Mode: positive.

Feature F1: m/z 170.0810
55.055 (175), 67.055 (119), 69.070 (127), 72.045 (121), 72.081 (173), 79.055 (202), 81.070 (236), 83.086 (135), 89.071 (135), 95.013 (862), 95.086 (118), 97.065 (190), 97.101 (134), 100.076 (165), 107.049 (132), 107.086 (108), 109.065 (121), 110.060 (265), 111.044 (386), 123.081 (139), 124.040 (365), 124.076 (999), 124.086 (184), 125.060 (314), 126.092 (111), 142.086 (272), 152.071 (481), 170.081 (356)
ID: Ion C8H12NO3+, likely [M+H]+ of C8H11NO3; structure open. Estimated probability 0.72. RT 55 s.
Annotated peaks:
- 55.055 = C4H7+
- 67.055 = C5H7+
- 69.070 = C5H9+
- 72.045 = C3H6NO+ loss of C5H6O2
- 72.081 = C4H10N+ loss of C4H2O3
- 79.055 = C6H7+ loss of C2H5NO3
- 81.070 = C6H9+ loss of C2H3NO3
- 83.086 = C6H11+ loss of C2HNO3
- 95.013 = C5H3O2+ loss of C3H9NO
- 95.086 = C7H11+ loss of CHNO3
- 97.065 = C6H9O+ loss of C2H3NO2
- 100.076 = C5H10NO+ loss of C3H2O2
- 107.049 = C7H7O+ loss of CH5NO2
- 109.065 = C7H9O+ loss of CH3NO2
- 110.060 = C6H8NO+ loss of C2H4O2
- 111.044 = C6H7O2+ loss of C2H5NO
- 124.040 = C6H6NO2+ loss of C2H6O
- 124.076 = C7H10NO+ loss of CH2O2
- 125.060 = C7H9O2+ loss of CH3NO
- 126.092 = C7H12NO+ loss of CO2
- 142.086 = C7H12NO2+ loss of CO
- 152.071 = C8H10NO2+ loss of H2O
- 170.081 = C8H12NO3+ (precursor)

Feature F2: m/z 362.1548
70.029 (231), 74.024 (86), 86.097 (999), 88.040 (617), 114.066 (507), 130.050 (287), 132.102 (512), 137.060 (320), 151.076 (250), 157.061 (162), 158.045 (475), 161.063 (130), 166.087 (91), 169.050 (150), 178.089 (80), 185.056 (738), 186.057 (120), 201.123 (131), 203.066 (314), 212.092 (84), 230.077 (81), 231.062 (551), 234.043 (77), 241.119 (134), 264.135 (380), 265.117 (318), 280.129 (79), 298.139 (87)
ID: Ion C14H24N3O8+, likely [M+H]+ of C14H23N3O8; structure open. Likely class: Polypeptides. Estimated probability 0.97. RT 48 s.
Candidates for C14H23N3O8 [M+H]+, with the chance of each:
- 13% Asp-Asp-Ile, CCC(C)C(NC(=O)C(CC(=O)O)NC(=O)C(N)CC(=O)O)C(=O)O
- 11% Asp-Asp-Leu, CC(C)CC(NC(=O)C(CC(=O)O)NC(=O)C(N)CC(=O)O)C(=O)O
- 76% none of these
Annotated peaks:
- 70.029 = C3H4NO+
- 74.024 = C2H4NO2+
- 86.097 = C5H12N+
- 88.040 = C3H6NO2+
- 114.066 = C4H8N3O+
- 130.050 = C5H8NO3+
- 132.102 = C6H14NO2+
- 137.060 = C8H9O2+
- 151.076 = C9H11O2+
- 157.061 = C6H9N2O3+
- 158.045 = C6H8NO4+
- 166.087 = C9H12NO2+
- 169.050 = C8H9O4+
- 185.056 = C7H9N2O4+
- 201.123 = C9H17N2O3+
- 203.066 = C7H11N2O5+
- 212.092 = C10H14NO4+
- 230.077 = C8H12N3O5+
- 231.062 = C8H11N2O6+
- 241.119 = C11H17N2O4+
- 264.135 = C13H18N3O3+ loss of CH6O5
- 265.117 = C13H17N2O4+ loss of CH7NO4
- 280.129 = C13H18N3O4+ loss of CH6O4
- 298.139 = C13H20N3O5+ loss of CH2O2 + H2O

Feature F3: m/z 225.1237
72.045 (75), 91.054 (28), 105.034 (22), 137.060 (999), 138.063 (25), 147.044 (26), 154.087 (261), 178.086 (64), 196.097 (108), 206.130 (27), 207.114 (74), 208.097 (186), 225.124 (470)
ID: The ion is C11H17N2O3+. Estimated probability 1.00. RT 39 s.
Annotated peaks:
- 72.045 = C3H6NO+
- 137.060 = C8H9O2+ loss of C3H8N2O
- 154.087 = C8H12NO2+ loss of C3H5NO
- 178.086 = C10H12NO2+ loss of CH5NO
- 196.097 = C10H14NO3+ loss of CH3N
- 207.114 = C11H15N2O2+ loss of H2O
- 208.097 = C11H14NO3+ loss of NH3
- 225.124 = C11H17N2O3+ (precursor)

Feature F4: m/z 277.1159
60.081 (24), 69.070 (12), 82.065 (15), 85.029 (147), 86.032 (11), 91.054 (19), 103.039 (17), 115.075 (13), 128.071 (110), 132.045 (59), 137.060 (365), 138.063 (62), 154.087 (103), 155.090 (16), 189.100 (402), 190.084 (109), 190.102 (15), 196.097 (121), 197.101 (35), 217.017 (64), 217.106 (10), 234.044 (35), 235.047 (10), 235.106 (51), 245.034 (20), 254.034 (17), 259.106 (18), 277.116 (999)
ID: Ion C12H18N2NaO4+, likely [M+Na]+ of C12H18N2O4; structure open. Likely class: Carboxylic acids and derivatives. Estimated probability 0.93. RT 59 s.
Annotated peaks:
- 60.081 = C3H10N+
- 85.029 = C4H5O2+
- 91.054 = C7H7+
- 103.039 = C4H7O3+
- 128.071 = C6H10NO2+
- 132.045 = C8H6NO+
- 137.060 = C8H9O2+
- 154.087 = C8H12NO2+
- 189.100 = C9H14N2NaO+ loss of C3H4O3
- 190.084 = C9H13NNaO2+ loss of C3H5NO2
- 196.097 = C10H14NO3+ loss of C2H4NNaO
- 235.106 = C10H16N2NaO3+ loss of C2H2O
- 259.106 = C12H16N2NaO3+ loss of H2O
- 277.116 = C12H18N2NaO4+ (precursor)

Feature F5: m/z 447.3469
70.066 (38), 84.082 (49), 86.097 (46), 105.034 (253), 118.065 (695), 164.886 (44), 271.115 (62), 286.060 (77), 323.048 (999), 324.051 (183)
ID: Unassigned. RT 89 s.

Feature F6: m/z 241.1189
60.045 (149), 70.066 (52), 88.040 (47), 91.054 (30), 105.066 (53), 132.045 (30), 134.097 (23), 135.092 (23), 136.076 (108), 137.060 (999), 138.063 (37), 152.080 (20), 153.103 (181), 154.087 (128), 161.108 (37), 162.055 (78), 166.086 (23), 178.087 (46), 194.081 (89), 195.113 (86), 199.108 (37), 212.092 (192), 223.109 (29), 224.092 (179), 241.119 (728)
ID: The ion is C11H17N2O4+. Estimated probability 0.98. RT 38 s.
Annotated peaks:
- 60.045 = C2H6NO+
- 70.066 = C4H8N+
- 88.040 = C3H6NO2+
- 105.066 = C3H9N2O2+
- 136.076 = C8H10NO+
- 137.060 = C8H9O2+
- 153.103 = C8H13N2O+ loss of C3H4O3
- 154.087 = C8H12NO2+ loss of C3H5NO2
- 162.055 = C9H8NO2+ loss of C2H9NO2
- 178.087 = C10H12NO2+ loss of CH5NO2
- 194.081 = C10H12NO3+ loss of CH5NO
- 195.113 = C10H15N2O2+ loss of CH2O2
- 212.092 = C10H14NO4+ loss of CH3N
- 224.092 = C11H14NO4+ loss of NH3
- 241.119 = C11H17N2O4+ (precursor)

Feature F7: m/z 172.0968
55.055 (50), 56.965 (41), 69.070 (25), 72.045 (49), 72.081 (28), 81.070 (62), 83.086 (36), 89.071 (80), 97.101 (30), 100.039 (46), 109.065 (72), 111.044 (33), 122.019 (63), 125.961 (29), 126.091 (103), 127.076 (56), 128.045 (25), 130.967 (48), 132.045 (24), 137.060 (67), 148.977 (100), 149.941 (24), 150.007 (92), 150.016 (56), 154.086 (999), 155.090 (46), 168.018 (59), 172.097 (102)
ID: The ion is C8H14NO3+. Estimated probability 1.00. RT 78 s.
Annotated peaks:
- 55.055 = C4H7+
- 72.045 = C3H6NO+
- 81.070 = C6H9+ loss of C2H5NO3
- 100.039 = C4H6NO2+ loss of C4H8O
- 109.065 = C7H9O+ loss of CH5NO2
- 126.091 = C7H12NO+ loss of CH2O2
- 127.076 = C7H11O2+ loss of CH3NO
- 137.060 = C8H9O2+ loss of H2O + NH3
- 154.086 = C8H12NO2+ loss of H2O
- 172.097 = C8H14NO3+ (precursor)

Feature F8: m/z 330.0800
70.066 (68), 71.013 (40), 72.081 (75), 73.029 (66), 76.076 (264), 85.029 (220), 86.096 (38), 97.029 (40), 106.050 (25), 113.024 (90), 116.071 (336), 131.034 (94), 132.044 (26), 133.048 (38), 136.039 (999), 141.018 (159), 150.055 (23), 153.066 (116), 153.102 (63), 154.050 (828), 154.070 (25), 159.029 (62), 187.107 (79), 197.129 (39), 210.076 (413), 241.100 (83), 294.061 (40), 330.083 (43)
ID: Ion C13H16NO9+, likely [M+H]+ of C13H15NO9; structure open. Likely class: Organooxygen compounds. Estimated probability 0.94. RT 61 s.
Annotated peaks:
- 70.066 = C4H8N+
- 71.013 = C3H3O2+
- 72.081 = C4H10N+
- 73.029 = C3H5O2+
- 76.076 = C3H10NO+
- 85.029 = C4H5O2+
- 97.029 = C5H5O2+
- 113.024 = C5H5O3+
- 116.071 = C5H10NO2+
- 131.034 = C5H7O4+
- 136.039 = C7H6NO2+
- 141.018 = C6H5O4+
- 154.050 = C7H8NO3+
- 159.029 = C6H7O5+
- 210.076 = C10H12NO4+
- 330.083 = C13H16NO9+ (precursor)

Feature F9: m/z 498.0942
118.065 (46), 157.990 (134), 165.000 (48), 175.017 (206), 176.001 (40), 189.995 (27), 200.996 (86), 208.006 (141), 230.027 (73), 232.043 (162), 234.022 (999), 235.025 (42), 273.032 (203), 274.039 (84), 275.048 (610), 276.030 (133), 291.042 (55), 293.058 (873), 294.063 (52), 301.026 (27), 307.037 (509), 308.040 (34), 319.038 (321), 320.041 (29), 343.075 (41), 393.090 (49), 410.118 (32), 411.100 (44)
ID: No annotation. RT 98 s.

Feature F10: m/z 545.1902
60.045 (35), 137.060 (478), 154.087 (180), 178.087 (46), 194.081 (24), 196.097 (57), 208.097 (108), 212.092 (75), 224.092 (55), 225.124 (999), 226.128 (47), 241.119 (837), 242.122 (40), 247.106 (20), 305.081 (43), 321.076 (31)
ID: No confident match or formula. RT 42 s.

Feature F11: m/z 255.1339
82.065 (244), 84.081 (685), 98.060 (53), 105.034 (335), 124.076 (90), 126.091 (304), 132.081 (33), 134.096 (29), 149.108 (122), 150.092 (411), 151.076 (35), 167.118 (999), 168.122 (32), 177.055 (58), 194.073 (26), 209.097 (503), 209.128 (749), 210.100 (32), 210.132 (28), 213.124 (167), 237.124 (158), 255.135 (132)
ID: The ion is C12H19N2O4+. Likely class: Carboxylic acids and derivatives. Estimated probability 1.00. RT 68 s.
Annotated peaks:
- 82.065 = C5H8N+
- 84.081 = C5H10N+
- 98.060 = C5H8NO+
- 105.034 = C7H5O+
- 124.076 = C7H10NO+
- 126.091 = C7H12NO+
- 149.108 = C9H13N2+
- 150.092 = C9H12NO+
- 167.118 = C9H15N2O+ loss of C3H4O3
- 177.055 = C10H9O3+ loss of C2H10N2O
- 209.128 = C11H17N2O2+ loss of CH2O2
- 213.124 = C10H17N2O3+ loss of C2H2O
- 237.124 = C12H17N2O3+ loss of H2O
- 255.135 = C12H19N2O4+ (precursor)

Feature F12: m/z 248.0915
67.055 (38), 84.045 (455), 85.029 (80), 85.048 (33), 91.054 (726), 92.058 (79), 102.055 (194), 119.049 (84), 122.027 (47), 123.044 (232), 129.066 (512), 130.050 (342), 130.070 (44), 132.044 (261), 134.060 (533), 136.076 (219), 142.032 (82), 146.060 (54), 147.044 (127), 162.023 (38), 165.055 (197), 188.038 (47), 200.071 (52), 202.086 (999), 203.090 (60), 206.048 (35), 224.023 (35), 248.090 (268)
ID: Ion C13H14NO4+, likely [M+H]+ of C13H13NO4; structure open. Estimated probability 0.82. RT 80 s.
Candidates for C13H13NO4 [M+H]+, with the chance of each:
- 48% 2-(but-3-ynoylamino)-3-(4-hydroxyphenyl)propanoic acid, C#CCC(=O)NC(Cc1ccc(O)cc1)C(=O)O
- 52% none of these
Annotated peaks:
- 84.045 = C4H6NO+
- 85.029 = C4H5O2+
- 91.054 = C7H7+
- 102.055 = C4H8NO2+
- 119.049 = C8H7O+
- 123.044 = C7H7O2+
- 130.050 = C5H8NO3+
- 132.044 = C8H6NO+
- 134.060 = C8H8NO+
- 136.076 = C8H10NO+
- 146.060 = C9H8NO+
- 147.044 = C9H7O2+
- 165.055 = C9H9O3+ loss of C4H5NO
- 200.071 = C12H10NO2+ loss of CH4O2
- 202.086 = C12H12NO2+ loss of CH2O2
- 248.090 = C13H14NO4+ (precursor)

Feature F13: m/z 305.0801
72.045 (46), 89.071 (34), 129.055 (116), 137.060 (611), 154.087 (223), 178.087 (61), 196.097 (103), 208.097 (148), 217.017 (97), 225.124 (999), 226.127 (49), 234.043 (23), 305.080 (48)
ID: Ion C11H17N2O6S+, likely [M+H]+ of C11H16N2O6S; structure open. Likely class: Organic sulfuric acids and derivatives. Estimated probability 1.00. RT 35 s.
Annotated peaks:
- 72.045 = C3H6NO+
- 129.055 = C6H9O3+
- 137.060 = C8H9O2+
- 154.087 = C8H12NO2+
- 178.087 = C10H12NO2+
- 196.097 = C10H14NO3+
- 208.097 = C11H14NO3+ loss of H3NO3S
- 217.017 = C8H9O5S+ loss of C3H8N2O
- 225.124 = C11H17N2O3+ loss of SO3
- 305.080 = C11H17N2O6S+ (precursor)

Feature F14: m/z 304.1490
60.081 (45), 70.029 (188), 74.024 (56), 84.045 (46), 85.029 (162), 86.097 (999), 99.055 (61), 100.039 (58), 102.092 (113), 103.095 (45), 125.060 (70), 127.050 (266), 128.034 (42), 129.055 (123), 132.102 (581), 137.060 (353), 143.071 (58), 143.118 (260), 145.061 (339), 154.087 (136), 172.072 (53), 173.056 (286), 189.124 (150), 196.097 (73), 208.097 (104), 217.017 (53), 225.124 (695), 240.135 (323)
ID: Ion C12H22N3O6+, likely [M+H]+ of C12H21N3O6; structure open. Estimated probability 0.94. RT 50 s.
Candidates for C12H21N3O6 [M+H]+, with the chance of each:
- 16% Asp-Gly-Leu, CC(C)CC(NC(=O)CNC(=O)C(N)CC(=O)O)C(=O)O
- 9% Asp-Gly-Ile, CCC(C)C(NC(=O)CNC(=O)C(N)CC(=O)O)C(=O)O
- 75% none of these
Annotated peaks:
- 60.081 = C3H10N+
- 70.029 = C3H4NO+
- 74.024 = C2H4NO2+
- 84.045 = C4H6NO+
- 85.029 = C4H5O2+
- 86.097 = C5H12N+
- 99.055 = C4H7N2O+
- 100.039 = C4H6NO2+
- 102.092 = C5H12NO+
- 125.060 = C7H9O2+
- 127.050 = C5H7N2O2+
- 128.034 = C5H6NO3+
- 129.055 = C6H9O3+
- 132.102 = C6H14NO2+
- 137.060 = C8H9O2+
- 143.071 = C7H11O3+
- 143.118 = C7H15N2O+
- 145.061 = C5H9N2O3+
- 154.087 = C8H12NO2+
- 172.072 = C6H10N3O3+
- 173.056 = C6H9N2O4+
- 189.124 = C8H17N2O3+
- 196.097 = C10H14NO3+
- 208.097 = C11H14NO3+ loss of CH8N2O3
- 225.124 = C11H17N2O3+ loss of CH5NO3
- 240.135 = C11H18N3O3+ loss of CH2O2 + H2O

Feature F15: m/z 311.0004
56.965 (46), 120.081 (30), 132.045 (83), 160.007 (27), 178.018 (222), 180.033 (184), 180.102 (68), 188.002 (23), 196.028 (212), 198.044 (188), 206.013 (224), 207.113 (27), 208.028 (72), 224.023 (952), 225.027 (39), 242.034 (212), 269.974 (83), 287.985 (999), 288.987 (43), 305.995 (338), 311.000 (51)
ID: Unassigned. RT 75 s.

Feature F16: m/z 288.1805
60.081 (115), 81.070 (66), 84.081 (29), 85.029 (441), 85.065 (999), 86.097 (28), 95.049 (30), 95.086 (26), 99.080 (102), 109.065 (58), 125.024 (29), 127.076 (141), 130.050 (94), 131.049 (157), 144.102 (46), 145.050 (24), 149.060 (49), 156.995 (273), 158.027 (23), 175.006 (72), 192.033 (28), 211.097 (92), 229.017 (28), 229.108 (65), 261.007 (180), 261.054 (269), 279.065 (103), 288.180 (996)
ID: Level 3: CAR 7:1;O | C14H25NO5 | [M+H]+. The places of the oxygens and of any double bond are not determined. RT 67 s.
Annotated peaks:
- 60.081 = C3H10N+
- 81.070 = C6H9+
- 85.029 = C4H5O2+
- 85.065 = C5H9O+
- 99.080 = C6H11O+
- 109.065 = C7H9O+
- 127.076 = C7H11O2+
- 130.050 = C5H8NO3+
- 131.049 = C9H7O+
- 144.102 = C7H14NO2+
- 149.060 = C9H9O2+
- 211.097 = C11H15O4+ loss of C3H11NO
- 229.108 = C11H17O5+ loss of C3H9N
- 288.180 = C14H26NO5+ (precursor)

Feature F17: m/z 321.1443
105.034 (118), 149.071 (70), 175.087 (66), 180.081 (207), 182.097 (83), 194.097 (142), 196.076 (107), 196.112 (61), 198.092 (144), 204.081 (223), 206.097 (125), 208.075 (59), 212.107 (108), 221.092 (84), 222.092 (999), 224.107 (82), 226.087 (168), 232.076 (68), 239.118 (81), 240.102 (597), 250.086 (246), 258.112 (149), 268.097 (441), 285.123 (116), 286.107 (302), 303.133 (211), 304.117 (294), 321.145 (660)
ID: Ion C16H21N2O5+, likely [M+H]+ of C16H20N2O5; structure open. Estimated probability 0.80. RT 92 s.
Annotated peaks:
- 105.034 = C7H5O+
- 149.071 = C8H9N2O+
- 175.087 = C10H11N2O+
- 180.081 = C13H10N+
- 182.097 = C13H12N+
- 194.097 = C14H12N+
- 196.076 = C13H10NO+
- 196.112 = C14H14N+
- 198.092 = C13H12NO+
- 204.081 = C15H10N+
- 206.097 = C15H12N+
- 208.075 = C14H10NO+
- 212.107 = C14H14NO+
- 221.092 = C11H13N2O3+
- 222.092 = C15H12NO+ loss of CH9NO4
- 224.107 = C15H14NO+ loss of CH7NO4
- 226.087 = C14H12NO2+ loss of C2H9NO3
- 232.076 = C16H10NO+ loss of H11NO4
- 239.118 = C15H15N2O+ loss of CH6O4
- 240.102 = C15H14NO2+ loss of CH7NO3
- 250.086 = C16H12NO2+ loss of H9NO3
- 258.112 = C15H16NO3+ loss of CH5NO2
- 268.097 = C16H14NO3+ loss of 2 H2O + NH3
- 285.123 = C16H17N2O3+ loss of 2 H2O
- 286.107 = C16H16NO4+ loss of H2O + NH3
- 303.133 = C16H19N2O4+ loss of H2O
- 321.145 = C16H21N2O5+ (precursor)

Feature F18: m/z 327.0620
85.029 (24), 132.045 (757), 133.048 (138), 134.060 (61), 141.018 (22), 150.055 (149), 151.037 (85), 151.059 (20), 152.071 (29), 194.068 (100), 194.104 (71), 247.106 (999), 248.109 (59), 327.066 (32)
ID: Ion C11H16N2NaO6S+, likely [M+Na]+ of C11H16N2O6S; structure open. Likely class: Organic sulfuric acids and derivatives. Another ion of the same compound would help confirm this. Estimated probability 0.92. RT 38 s.
Annotated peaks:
- 132.045 = C8H6NO+
- 134.060 = C8H8NO+
- 150.055 = C8H8NO2+
- 151.037 = C6H8NaO3+
- 247.106 = C11H16N2NaO3+ loss of SO3
- 327.066 = C11H16N2NaO6S+ (precursor)

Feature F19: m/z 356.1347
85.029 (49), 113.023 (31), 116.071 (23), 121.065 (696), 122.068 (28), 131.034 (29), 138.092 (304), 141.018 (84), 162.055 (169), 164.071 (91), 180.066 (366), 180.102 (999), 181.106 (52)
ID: Ion C16H22NO8+, likely [M+H]+ of C16H21NO8; structure open. Likely class: Organooxygen compounds. Estimated probability 0.98. RT 55 s.
Candidates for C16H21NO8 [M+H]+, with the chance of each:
- 21% CC(=O)NCCc1ccc(OC2OC(C(=O)O)C(O)C(O)C2O)cc1 (in silico)
- 79% none of these
Annotated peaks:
- 85.029 = C4H5O2+
- 121.065 = C8H9O+
- 138.092 = C8H12NO+
- 141.018 = C6H5O4+
- 162.055 = C9H8NO2+
- 164.071 = C9H10NO2+
- 180.066 = C9H10NO3+
- 180.102 = C10H14NO2+

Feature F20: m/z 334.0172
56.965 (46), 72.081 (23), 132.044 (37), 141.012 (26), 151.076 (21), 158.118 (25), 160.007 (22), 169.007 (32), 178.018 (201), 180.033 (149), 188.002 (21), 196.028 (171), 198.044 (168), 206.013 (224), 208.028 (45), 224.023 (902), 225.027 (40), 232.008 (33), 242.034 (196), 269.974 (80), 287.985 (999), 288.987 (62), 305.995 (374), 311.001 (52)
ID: Unknown. RT 74 s.

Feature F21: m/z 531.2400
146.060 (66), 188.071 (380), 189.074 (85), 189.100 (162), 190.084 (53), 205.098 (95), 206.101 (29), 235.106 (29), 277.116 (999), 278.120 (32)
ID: Not annotated. RT 73 s.

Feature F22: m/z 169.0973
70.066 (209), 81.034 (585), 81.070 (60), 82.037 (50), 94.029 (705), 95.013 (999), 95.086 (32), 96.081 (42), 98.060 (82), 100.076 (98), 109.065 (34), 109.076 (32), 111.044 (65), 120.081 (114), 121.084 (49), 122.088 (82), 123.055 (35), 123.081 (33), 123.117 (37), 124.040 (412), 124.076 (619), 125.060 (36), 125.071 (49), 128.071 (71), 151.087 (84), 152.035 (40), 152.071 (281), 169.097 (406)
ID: Ion C8H13N2O2+, likely [M+H]+ of C8H12N2O2; structure open. Estimated probability 0.88. RT 35 s.
Candidates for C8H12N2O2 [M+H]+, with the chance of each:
- 44% N-(3-aminopropyl)furan-2-carboxamide, NCCCNC(=O)c1ccco1
- 15% Cyclo(-Ala-Pro), CC1N=C(O)C2CCCN2C1=O
- 41% none of these
Annotated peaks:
- 70.066 = C4H8N+ loss of C4H5NO2
- 81.034 = C5H5O+ loss of C3H8N2O
- 81.070 = C6H9+ loss of C2H4N2O2
- 94.029 = C5H4NO+ loss of C3H9NO
- 95.013 = C5H3O2+ loss of C3H10N2
- 96.081 = C6H10N+ loss of C2H3NO2
- 98.060 = C5H8NO+ loss of C3H5NO
- 100.076 = C5H10NO+ loss of C3H3NO
- 111.044 = C6H7O2+ loss of C2H6N2
- 124.040 = C6H6NO2+ loss of C2H7N
- 124.076 = C7H10NO+ loss of CH3NO
- 125.071 = C6H9N2O+ loss of C2H4O
- 128.071 = C6H10NO2+ loss of C2H3N
- 151.087 = C8H11N2O+ loss of H2O
- 152.071 = C8H10NO2+ loss of NH3
- 169.097 = C8H13N2O2+ (precursor)

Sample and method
Sample origin: Homo sapiens
MS platform: Q Exactive
Extract: methanol
Clinical group: healthy
Material: urine
Method: C18 positive ESI, Q Exactive
Dataset: Amerindians UrbanizationGradient
MassIVE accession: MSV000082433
